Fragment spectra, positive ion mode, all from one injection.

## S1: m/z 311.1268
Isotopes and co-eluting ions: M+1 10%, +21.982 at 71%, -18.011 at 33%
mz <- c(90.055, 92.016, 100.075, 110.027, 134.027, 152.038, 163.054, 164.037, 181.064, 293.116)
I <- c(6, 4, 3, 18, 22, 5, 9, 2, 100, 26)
label <- c("C3H8NO2+", NA, NA, "C2H8NO2S+", "C4H8NO2S+", "C4H10NO3S+", "C5H11N2O2S+", NA, "C5H13N2O3S+", "C11H21N2O5S+ (loss of H2O)")
Result: Likely formula C11H22N2O6S ([M+H]+, ion C11H23N2O6S+). Class: Carboxylic acids and derivatives. Confidence 0.99. Retention time: 3.7 min. CE 32.
Structure candidates for C11H22N2O6S [M+H]+, most likely first: 0.20 CC(C)(CO)C(O)C(=O)NCCC(=O)NCCS(=O)O (in silico) | 0.80 none of these

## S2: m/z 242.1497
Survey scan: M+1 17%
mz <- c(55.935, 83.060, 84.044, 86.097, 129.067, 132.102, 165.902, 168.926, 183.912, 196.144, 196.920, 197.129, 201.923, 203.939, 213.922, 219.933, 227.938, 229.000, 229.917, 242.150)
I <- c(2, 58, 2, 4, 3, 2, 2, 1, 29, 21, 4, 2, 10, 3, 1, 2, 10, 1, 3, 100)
label <- c(NA, "C4H7N2+", NA, "C5H12N+", "C5H9N2O2+", NA, NA, NA, NA, "C10H18N3O+ (loss of CH2O2)", NA, NA, NA, NA, NA, NA, NA, NA, NA, "C11H20N3O3+ (precursor)")
Result: Composition C11H20N3O3+; not identified further. Another ion of the same compound would help confirm this. Confidence 0.98. Retention time: 3.7 min. CE 32.

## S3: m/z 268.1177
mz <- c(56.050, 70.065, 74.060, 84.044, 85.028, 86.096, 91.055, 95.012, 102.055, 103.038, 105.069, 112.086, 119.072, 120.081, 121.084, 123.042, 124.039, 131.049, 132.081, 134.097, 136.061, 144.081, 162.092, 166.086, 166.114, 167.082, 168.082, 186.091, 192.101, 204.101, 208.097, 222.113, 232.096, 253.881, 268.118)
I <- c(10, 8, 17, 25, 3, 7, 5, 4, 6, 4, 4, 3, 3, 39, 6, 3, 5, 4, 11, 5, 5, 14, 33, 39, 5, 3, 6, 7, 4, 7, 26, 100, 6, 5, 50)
label <- c("C3H6N+", "C4H8N+", "C3H8NO+", "C4H6NO+", NA, "C5H12N+", "C7H7+", NA, "C4H8NO2+", NA, NA, NA, NA, "C8H10N+", NA, NA, "C6H6NO2+", NA, "C9H10N+", "C9H12N+", "C4H10NO4+", "C10H10N+", "C10H12NO+", "C9H12NO2+", NA, NA, NA, "C12H12NO+ (loss of CH6O4)", NA, NA, "C11H14NO3+ (loss of C2H4O2)", "C12H16NO3+ (loss of CH2O2)", "C13H14NO3+ (loss of 2 H2O)", NA, "C13H18NO5+ (precursor)")
Result: Likely formula C13H17NO5 ([M+H]+, ion C13H18NO5+). Class: Carboxylic acids and derivatives. Confidence 0.91. Retention time: 3.7 min. CE 32.

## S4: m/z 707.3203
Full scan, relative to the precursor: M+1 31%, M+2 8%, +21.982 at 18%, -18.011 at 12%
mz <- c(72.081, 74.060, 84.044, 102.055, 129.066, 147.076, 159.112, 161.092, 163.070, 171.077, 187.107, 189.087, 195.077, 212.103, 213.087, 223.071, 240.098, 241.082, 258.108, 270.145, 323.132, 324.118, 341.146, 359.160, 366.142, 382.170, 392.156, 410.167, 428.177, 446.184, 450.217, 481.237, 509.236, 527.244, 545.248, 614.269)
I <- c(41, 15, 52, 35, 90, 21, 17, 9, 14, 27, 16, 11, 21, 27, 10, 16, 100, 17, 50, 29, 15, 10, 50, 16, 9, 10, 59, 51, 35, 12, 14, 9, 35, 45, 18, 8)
label <- c("C4H10N+", "C3H8NO+", "C4H6NO+", "C4H8NO2+", "C5H9N2O2+", "C5H11N2O3+", "C7H15N2O2+", "C6H13N2O3+", NA, "C7H11N2O3+", "C8H15N2O3+", "C7H13N2O4+", "C9H11N2O3+", "C9H14N3O3+", "C9H13N2O4+", NA, "C10H14N3O4+", "C10H13N2O5+", "C10H16N3O5+", "C12H20N3O4+", NA, NA, NA, "C19H23N2O5+", NA, "C15H28NO10+", NA, NA, NA, "C12H28N7O11+", NA, NA, NA, NA, NA, "C26H40N5O12+ (loss of CH7N3O2)")
Result: Likely formula C27H46N8O14 ([M+H]+, ion C27H47N8O14+). Class: Polypeptides. Confidence 0.94. Retention time: 3.7 min. CE 32.

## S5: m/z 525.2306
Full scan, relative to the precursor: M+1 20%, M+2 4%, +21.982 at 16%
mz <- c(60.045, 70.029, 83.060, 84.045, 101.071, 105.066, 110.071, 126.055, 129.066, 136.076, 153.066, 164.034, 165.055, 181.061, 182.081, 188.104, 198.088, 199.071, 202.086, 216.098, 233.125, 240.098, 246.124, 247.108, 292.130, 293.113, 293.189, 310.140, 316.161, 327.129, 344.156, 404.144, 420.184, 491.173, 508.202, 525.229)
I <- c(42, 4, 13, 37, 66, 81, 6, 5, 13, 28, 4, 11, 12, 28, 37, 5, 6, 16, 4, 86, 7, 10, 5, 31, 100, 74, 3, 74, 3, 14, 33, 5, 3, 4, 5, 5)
label <- c("C2H6NO+", "C3H4NO+", "C4H7N2+", "C4H6NO+", "C4H9N2O+", "C3H9N2O2+", "C5H8N3+", "C6H8NO2+", "C5H9N2O2+", "C8H10NO+", NA, "C8H6NO3+", "C9H9O3+", "C8H9N2O3+", "C9H12NO3+", "C7H14N3O3+", "C8H12N3O3+", "C8H11N2O4+", NA, "C8H14N3O4+", "C8H17N4O4+", "C10H14N3O4+", "C13H16N3O2+", "C13H15N2O3+", "C14H18N3O4+", "C14H17N2O5+", NA, "C14H20N3O5+", NA, "C13H19N4O6+", "C13H22N5O6+", NA, NA, NA, "C22H30N5O9+ (loss of NH3)", "C22H33N6O9+ (precursor)")
Result: Likely formula C22H32N6O9 ([M+H]+, ion C22H33N6O9+). Class: Polypeptides. Confidence 0.99. Retention time: 3.7 min. CE 32.
Structure candidates for C22H32N6O9 [M+H]+, most likely first: 0.21 NC(=O)CCC(NC(=O)C(N)CO)C(=O)NC(CCC(N)=O)C(=O)NC(Cc1ccc(O)cc1)C(=O)O (in silico) | 0.79 none of these

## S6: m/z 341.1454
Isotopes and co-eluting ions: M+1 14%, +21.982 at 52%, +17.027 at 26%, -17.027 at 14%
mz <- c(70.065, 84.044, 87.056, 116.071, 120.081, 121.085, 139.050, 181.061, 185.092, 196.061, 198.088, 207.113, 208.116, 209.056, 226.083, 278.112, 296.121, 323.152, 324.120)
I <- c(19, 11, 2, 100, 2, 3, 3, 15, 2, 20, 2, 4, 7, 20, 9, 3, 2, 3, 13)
label <- c("C4H8N+", "C4H6NO+", NA, "C5H10NO2+", NA, NA, NA, "C8H9N2O3+", NA, "C9H10NO4+", NA, NA, NA, "C9H9N2O4+", "C9H12N3O4+", NA, NA, NA, "C14H18N3O6+ (loss of NH3)")
Result: Composition C14H21N4O6+; not identified further. Confidence 1.00. Retention time: 3.7 min. CE 32.

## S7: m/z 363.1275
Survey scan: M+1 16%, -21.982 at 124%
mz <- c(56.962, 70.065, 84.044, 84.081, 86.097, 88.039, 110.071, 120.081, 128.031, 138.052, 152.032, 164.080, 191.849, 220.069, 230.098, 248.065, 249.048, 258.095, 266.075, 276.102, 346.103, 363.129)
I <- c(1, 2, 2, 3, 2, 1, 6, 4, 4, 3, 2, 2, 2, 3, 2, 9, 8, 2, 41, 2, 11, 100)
label <- c(NA, "C4H8N+", "C4H6NO+", "C5H10N+", NA, NA, "C5H8N3+", "C8H10N+", "C3H7NNaO3+", NA, NA, "C6H11N3NaO+", NA, "C8H11N3NaO3+", NA, "C11H13NaO5+•", "C9H10N2NaO5+", "C9H17NNaO6+", "C9H13N3NaO5+ (loss of C5H7NO)", NA, NA, "C14H20N4NaO6+ (precursor)")
Result: Likely formula C14H20N4O6 ([M+Na]+, ion C14H20N4NaO6+). Class: Polypeptides. Confidence 0.99. Retention time: 3.7 min. CE 32.
Structure candidates for C14H20N4O6 [M+Na]+, most likely first: 0.13 NC(=O)CC(NC(=O)C1CCC(=O)N1)C(=O)N1CCCC1C(=O)O (in silico) | 0.87 none of these

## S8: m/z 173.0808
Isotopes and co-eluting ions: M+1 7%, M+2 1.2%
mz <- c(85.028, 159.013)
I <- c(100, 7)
label <- c("C4H5O2+ (loss of C4H8O2)", NA)
Result: Composition C8H13O4+; not identified further. May be an in-source fragment. Confidence 0.94. Retention time: 3.7 min. CE 32.

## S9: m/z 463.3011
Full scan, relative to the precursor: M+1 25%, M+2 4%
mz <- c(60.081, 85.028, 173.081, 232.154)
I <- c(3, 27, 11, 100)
label <- c(NA, "C4H5O2+", "C8H13O4+", "C11H22NO4+")
Result: Composition C22H43N2O8+; not identified further. Confidence 0.97. Retention time: 3.7 min. CE 32.

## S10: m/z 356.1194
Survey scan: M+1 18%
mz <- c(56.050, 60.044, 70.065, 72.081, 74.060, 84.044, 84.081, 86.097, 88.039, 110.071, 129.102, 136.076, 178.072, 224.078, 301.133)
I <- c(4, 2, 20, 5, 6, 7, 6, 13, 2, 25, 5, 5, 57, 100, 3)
label <- c(NA, NA, "C4H8N+", "C4H10N+", "C3H8NO+", "C4H6NO+", "C5H10N+", "C5H12N+", NA, "C5H8N3+", "C6H13N2O+", "C8H10NO+", "C7H8N5O+", "C8H10N5O3+", NA)
Result: Likely formula C13H17N5O7 ([M+H]+, ion C13H18N5O7+). Confidence 0.94. Retention time: 3.7 min. CE 32.
Structure candidates for C13H17N5O7 [M+H]+, most likely first: 0.21 CC(Nc1nc(O)c2ncn(C3OC(CO)C(O)C3O)c2n1)C(=O)O | 0.04 CC(C(=O)O)C12N=CN(C3OC(CO)C(O)C3O)C1=NC(=N)NC2=O | 0.75 none of these

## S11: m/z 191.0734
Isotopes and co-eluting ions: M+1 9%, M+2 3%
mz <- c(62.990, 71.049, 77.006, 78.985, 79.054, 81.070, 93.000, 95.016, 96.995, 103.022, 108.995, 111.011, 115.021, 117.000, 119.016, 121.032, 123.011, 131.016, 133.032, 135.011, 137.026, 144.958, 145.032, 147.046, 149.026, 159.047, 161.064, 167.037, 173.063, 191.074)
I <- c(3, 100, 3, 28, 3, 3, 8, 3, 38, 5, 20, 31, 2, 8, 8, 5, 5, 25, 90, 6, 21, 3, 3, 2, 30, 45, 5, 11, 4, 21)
label <- c(NA, "C4H7O+", NA, "CH3O2S+", NA, NA, "C2H5O2S+ (loss of C6H10O)", NA, "CH5O3S+ (loss of C7H10)", "C4H7OS+ (loss of C4H8O2)", "C2H5O3S+ (loss of C6H10)", "C2H7O3S+ (loss of C6H8)", NA, "C4H5O2S+ (loss of C4H10O)", "C4H7O2S+ (loss of C4H8O)", "C4H9O2S+ (loss of C4H6O)", "C3H7O3S+ (loss of C5H8)", "C5H7O2S+ (loss of C3H8O)", "C5H9O2S+ (loss of C3H6O)", "C4H7O3S+ (loss of C4H8)", "C4H9O3S+ (loss of C4H6)", NA, NA, NA, "C5H9O3S+ (loss of C3H6)", "C7H11O2S+ (loss of CH4O)", "C7H13O2S+ (loss of CH2O)", NA, "C8H13O2S+ (loss of H2O)", "C8H15O3S+ (precursor)")
Result: Formula only (level 4): ion C8H15O3S+; adduct uncertain. Retention time: 3.8 min. CE 32.

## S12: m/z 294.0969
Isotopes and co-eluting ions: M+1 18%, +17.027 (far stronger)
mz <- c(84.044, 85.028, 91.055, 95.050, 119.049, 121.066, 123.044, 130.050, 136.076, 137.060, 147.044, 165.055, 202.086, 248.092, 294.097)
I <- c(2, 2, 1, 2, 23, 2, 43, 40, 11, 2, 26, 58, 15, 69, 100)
label <- c("C4H6NO+", NA, NA, NA, "C8H7O+", NA, "C7H7O2+", "C5H8NO3+", NA, NA, "C9H7O2+", "C9H9O3+", "C12H12NO2+ (loss of C2H4O4)", "C13H14NO4+ (loss of CH2O2)", "C14H16NO6+ (precursor)")
Result: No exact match. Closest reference: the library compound, O=C(O)C1CCCN1C(Cc1ccc(O)cc1)C(=O)O ([M+H]+ 280.1179), shifted by +13.9793 (+O -H2). Formula C14H15NO6, [M+H]+. Probably CH2 oxidized to a carbonyl; the site is not known. The link is tentative. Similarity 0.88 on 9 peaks. Retention time: 3.8 min. CE 32.

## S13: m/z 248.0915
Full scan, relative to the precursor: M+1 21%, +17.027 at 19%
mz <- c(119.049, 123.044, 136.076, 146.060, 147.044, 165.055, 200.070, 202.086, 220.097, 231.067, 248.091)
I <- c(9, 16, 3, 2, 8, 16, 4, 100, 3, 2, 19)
label <- c("C8H7O+", "C7H7O2+", NA, NA, "C9H7O2+", "C9H9O3+ (loss of C4H5NO)", NA, "C12H12NO2+ (loss of CH2O2)", NA, NA, "C13H14NO4+ (precursor)")
Result: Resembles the [M+H]+ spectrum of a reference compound (O=C(O)C(Cc1ccc(O)cc1)Nc1ccc(O)cc1, m/z 274.1074); the precursor differs by -C2H2. So [M+H]+ of C13H13NO4. Probably C2H2 fewer; the site is not known. The scaffold is a hypothesis. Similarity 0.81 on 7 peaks. Co-elutes with S12, which gives this ion as a fragment: possibly formed in the source. Retention time: 3.8 min. CE 32.

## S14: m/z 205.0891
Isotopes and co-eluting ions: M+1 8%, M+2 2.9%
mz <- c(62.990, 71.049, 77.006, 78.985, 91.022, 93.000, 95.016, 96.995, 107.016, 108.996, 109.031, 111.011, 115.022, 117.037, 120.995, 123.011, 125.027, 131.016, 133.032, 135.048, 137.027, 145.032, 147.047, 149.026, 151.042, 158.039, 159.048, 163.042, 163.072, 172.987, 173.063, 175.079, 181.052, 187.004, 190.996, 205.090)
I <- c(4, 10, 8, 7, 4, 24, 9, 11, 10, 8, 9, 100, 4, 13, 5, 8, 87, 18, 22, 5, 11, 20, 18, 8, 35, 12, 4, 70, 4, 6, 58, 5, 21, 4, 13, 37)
label <- c(NA, "C4H7O+", "C2H5OS+", "CH3O2S+", NA, "C2H5O2S+", "C2H7O2S+", "CH5O3S+", "C3H7O2S+ (loss of C6H10O)", "C2H5O3S+ (loss of C7H12)", "C3H9O2S+ (loss of C6H8O)", "C2H7O3S+ (loss of C7H10)", NA, "C5H9OS+ (loss of C4H8O2)", "C3H5O3S+ (loss of C6H12)", "C3H7O3S+ (loss of C6H10)", "C3H9O3S+ (loss of C6H8)", "C5H7O2S+ (loss of C4H10O)", "C5H9O2S+ (loss of C4H8O)", "C5H11O2S+ (loss of C4H6O)", "C4H9O3S+ (loss of C5H8)", "C6H9O2S+ (loss of C3H8O)", "C6H11O2S+ (loss of C3H6O)", "C5H9O3S+ (loss of C4H8)", "C5H11O3S+ (loss of C4H6)", NA, NA, "C6H11O3S+ (loss of C3H6)", NA, NA, "C8H13O2S+ (loss of CH4O)", "C8H15O2S+ (loss of CH2O)", NA, NA, NA, "C9H17O3S+ (precursor)")
Result: Formula only (level 4): ion C9H17O3S+; adduct uncertain. Retention time: 3.8 min. CE 32.

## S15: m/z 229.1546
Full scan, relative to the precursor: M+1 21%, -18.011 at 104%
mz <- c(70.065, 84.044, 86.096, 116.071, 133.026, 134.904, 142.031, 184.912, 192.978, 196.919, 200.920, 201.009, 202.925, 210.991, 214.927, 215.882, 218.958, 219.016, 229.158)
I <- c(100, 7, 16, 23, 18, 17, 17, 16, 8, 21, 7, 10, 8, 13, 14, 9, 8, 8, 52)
label <- c("C4H8N+", "C4H6NO+", "C5H12N+", "C5H10NO2+", NA, NA, NA, NA, NA, NA, NA, NA, NA, NA, NA, NA, NA, NA, NA)
Result: Composition C11H21N2O3+; not identified further. Class: Carboxylic acids and derivatives. Confidence 0.93. Retention time: 3.8 min. CE 32.

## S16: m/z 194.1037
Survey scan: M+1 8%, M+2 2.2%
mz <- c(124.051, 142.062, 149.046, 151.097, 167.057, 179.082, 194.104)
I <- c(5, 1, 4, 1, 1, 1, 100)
label <- c("C5H6N3O+ (loss of C3H6N2)", NA, "C6H5N4O+ (loss of C2H7N)", "C7H11N4+ (loss of HNCO)", NA, NA, "C8H12N5O+ (precursor)")
Result: Likely formula C8H11N5O ([M+H]+, ion C8H12N5O+). Class: Imidazopyrimidines. Confidence 0.99. Retention time: 3.8 min. CE 32.
Structure candidates for C8H11N5O [M+H]+, most likely first: 0.24 2-(dimethylamino)-3-methyl-7H-purin-6-one, CN(C)c1nc(=O)c2[nH]cnc2n1C | 0.14 CN(C)c1nc(O)c2c(ncn2C)n1 | 0.10 2-(dimethylamino)-9-methyl-1H-purin-6-one, CN(C)c1nc2c(ncn2C)c(=O)[nH]1 | 0.52 none of these

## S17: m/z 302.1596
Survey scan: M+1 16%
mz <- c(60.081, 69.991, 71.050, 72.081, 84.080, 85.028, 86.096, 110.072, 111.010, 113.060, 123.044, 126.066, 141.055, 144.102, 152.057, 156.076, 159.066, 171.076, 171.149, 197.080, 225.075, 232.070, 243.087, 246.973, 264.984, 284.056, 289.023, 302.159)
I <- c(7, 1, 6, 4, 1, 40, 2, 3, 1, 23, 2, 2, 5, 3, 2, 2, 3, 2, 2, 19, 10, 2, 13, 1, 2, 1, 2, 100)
label <- c("C3H10N+", NA, "C4H7O+", "C4H10N+", NA, "C4H5O2+", "C5H12N+", NA, NA, "C6H9O2+", "C7H7O2+", NA, "C7H9O3+", "C7H14NO2+", NA, NA, NA, NA, NA, "C10H13O4+", "C11H13O5+ (loss of C3H11NO)", NA, "C11H15O6+ (loss of C3H9N)", NA, NA, NA, NA, "C14H24NO6+ (precursor)")
Result: CAR 7:2;O2, C14H23NO6, [M+H]+; acylcarnitine by its class-specific fragments. Retention time: 3.8 min. CE 32.

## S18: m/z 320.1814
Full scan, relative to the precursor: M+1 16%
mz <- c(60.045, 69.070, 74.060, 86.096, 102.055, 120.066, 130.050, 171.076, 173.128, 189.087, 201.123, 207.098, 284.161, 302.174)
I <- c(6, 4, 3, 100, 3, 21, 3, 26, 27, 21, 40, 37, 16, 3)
label <- c("C2H6NO+", "C5H9+", NA, "C5H12N+", NA, "C4H10NO3+", NA, "C7H11N2O3+", "C8H17N2O2+", "C7H13N2O4+", "C9H17N2O3+", "C7H15N2O5+", "C13H22N3O4+ (loss of 2 H2O)", NA)
Result: Likely formula C13H25N3O6 ([M+H]+, ion C13H26N3O6+). Class: Polypeptides. Confidence 0.98. Retention time: 3.9 min. CE 32.
Structure candidates for C13H25N3O6 [M+H]+, most likely first: 0.21 Leu-Ser-Thr, CC(C)CC(N)C(=O)NC(CO)C(=O)NC(C(=O)O)C(C)O | 0.04 Ile-Ser-Thr, CCC(C)C(N)C(=O)NC(CO)C(=O)NC(C(=O)O)C(C)O | 0.75 none of these

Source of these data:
Species: Homo sapiens
Instrument: Thermo Q Exactive HF-X Orbitrap
Sample: clinical group: normal semen quality; birth outcome: Not-live birth; material: seminal plasma; chromatography: Reversed phase; Acquity UPLC HSS T3 C18 (100 x 2.1mm, 1.8um); seminal quality: NSQ
Title: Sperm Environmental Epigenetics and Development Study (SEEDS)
